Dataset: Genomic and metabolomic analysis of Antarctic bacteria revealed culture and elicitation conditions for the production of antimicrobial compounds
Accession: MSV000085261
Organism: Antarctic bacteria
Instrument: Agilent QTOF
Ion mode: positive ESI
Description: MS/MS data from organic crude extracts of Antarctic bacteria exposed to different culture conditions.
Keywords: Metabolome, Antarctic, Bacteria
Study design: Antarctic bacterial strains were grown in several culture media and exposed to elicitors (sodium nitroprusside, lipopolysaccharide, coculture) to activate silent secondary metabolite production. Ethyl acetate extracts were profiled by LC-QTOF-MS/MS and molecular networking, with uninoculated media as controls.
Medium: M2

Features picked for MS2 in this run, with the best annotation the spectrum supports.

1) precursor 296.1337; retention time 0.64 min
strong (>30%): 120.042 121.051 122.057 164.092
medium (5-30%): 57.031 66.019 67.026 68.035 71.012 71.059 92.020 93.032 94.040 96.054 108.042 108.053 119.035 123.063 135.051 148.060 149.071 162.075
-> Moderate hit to N6,N6-Dimethyladenosine, c1nc(N(C)C)c2ncn(C3OC(CO)C(O)C3O)c2n1; C12H17N5O4 as [M+H]+. The formula is firmer than the structure.
Peaks: 71.012: C3H3O2+; 71.059: C3H7N2+; 93.032: C6H5O+; 94.040: C4H4N3+; 121.051: C5H5N4+; 149.071: C8H9N2O+; 162.075: C6H12NO4+

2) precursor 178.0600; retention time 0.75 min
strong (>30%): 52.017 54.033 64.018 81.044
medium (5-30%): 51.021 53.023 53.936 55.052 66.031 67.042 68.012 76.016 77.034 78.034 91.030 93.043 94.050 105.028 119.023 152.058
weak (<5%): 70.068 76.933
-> C8H8N3O2+; most likely C8H7N3O2 as [M+H]+. No structure assigned. Confidence 0.92.
Peaks: 52.017: C3H2N+; 54.033: C3H4N+; 64.018: C4H2N+; 68.012: C3H2NO+; 78.034: C5H4N+; 81.044: C4H5N2+ (C4H3NO2 lost); 93.043: C5H5N2+ (C3H3NO2 lost)

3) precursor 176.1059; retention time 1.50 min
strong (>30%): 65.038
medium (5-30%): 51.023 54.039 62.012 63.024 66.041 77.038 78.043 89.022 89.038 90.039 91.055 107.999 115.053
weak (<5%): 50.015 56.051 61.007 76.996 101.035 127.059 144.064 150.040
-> The ion is C11H14NO+. Confidence 1.00.
Peaks: 51.023: C4H3+; 63.024: C5H3+; 65.038: C5H5+; 77.038: C6H5+ (C5H9NO lost); 89.038: C7H5+ (C4H9NO lost); 91.055: C7H7+ (C4H7NO lost); 115.053: C9H7+ (C2H7NO lost)

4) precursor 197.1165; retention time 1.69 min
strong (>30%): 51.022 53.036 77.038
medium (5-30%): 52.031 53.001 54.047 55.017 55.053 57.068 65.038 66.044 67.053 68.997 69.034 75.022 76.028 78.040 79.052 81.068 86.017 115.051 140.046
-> C11H17O3+; most likely C11H16O3 as [M+H]+. No structure assigned. Confidence 1.00.
Peaks: 51.022: C4H3+; 53.001: C3HO+; 55.017: C3H3O+; 55.053: C4H7+; 65.038: C5H5+; 67.053: C5H7+; 68.997: C3HO2+; 69.034: C4H5O+; 77.038: C6H5+; 81.068: C6H9+
Candidates for C11H16O3 [M+H]+, with the chance of each: 2,6-Dimethoxy-4-propylphenol, CCCc1cc(OC)c(O)c(OC)c1 (0.26); other (0.74)

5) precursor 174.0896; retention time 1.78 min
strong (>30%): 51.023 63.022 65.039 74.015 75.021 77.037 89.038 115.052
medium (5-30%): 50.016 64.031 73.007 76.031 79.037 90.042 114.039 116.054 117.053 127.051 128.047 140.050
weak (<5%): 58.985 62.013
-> The ion is C11H12NO+. Confidence 0.98.
Peaks: 51.023: C4H3+; 63.022: C5H3+; 65.039: C5H5+; 77.037: C6H5+ (C5H7NO lost); 89.038: C7H5+ (C4H7NO lost); 115.052: C9H7+ (C2H5NO lost); 140.050: C10H6N+ (CH6O lost)

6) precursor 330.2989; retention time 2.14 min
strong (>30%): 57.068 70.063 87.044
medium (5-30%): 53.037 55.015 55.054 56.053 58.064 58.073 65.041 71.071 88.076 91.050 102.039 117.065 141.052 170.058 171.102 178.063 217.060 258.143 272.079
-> The ion is C19H40NO3+. Confidence 1.00.
Peaks: 53.037: C4H5+; 55.054: C4H7+; 57.068: C4H9+; 58.064: C3H8N+; 70.063: C4H8N+; 87.044: C4H7O2+; 88.076: C4H10NO+; 171.102: C9H15O3+

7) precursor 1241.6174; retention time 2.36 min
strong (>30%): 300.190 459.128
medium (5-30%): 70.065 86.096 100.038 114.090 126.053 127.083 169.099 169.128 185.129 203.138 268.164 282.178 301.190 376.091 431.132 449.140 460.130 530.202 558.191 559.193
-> C61H85N12O16+; most likely C61H84N12O16 as [M+H]+. No structure assigned. Class: Peptidomimetics. Confidence 0.94.
Peaks: 70.065: C4H8N+; 86.096: C5H12N+; 114.090: C6H12NO+; 185.129: C9H17N2O2+; 203.138: C9H19N2O3+
Candidates for C61H84N12O16 [M+H]+, with the chance of each: Cc1c2oc3c(C)ccc(C(=O)NC4C(=O)NC(C(C)C)C(=O)N5CCCC5C(=O)N(C)CC(=O)N(C)C(C(C)C)C(=O)OC4C)c3nc-2c(C(=O)NC2C(=O)NC(C(C)C)C(=O)N3CCC3C(=O)N(C)CC(=O)N(C)C(C(C)C)C(=O)OC2C)c(N)c1=O (0.10); Aurantin III, Cc1c2oc3cccc(C(=O)NC4C(O)=NC(C(C)C)C(=O)N5CCCC5C(=O)N(C)CC(=O)N(C)C(C(C)C)C(=O)OC4C)c3nc-2c(C(=O)NC2C(O)=NC(C(C)C)C(=O)N3CCCC3C(=O)N(C)CC(=O)N(C)C(C(C)C)C(=O)OC2C)c(N)c1=O (0.03); other (0.87)
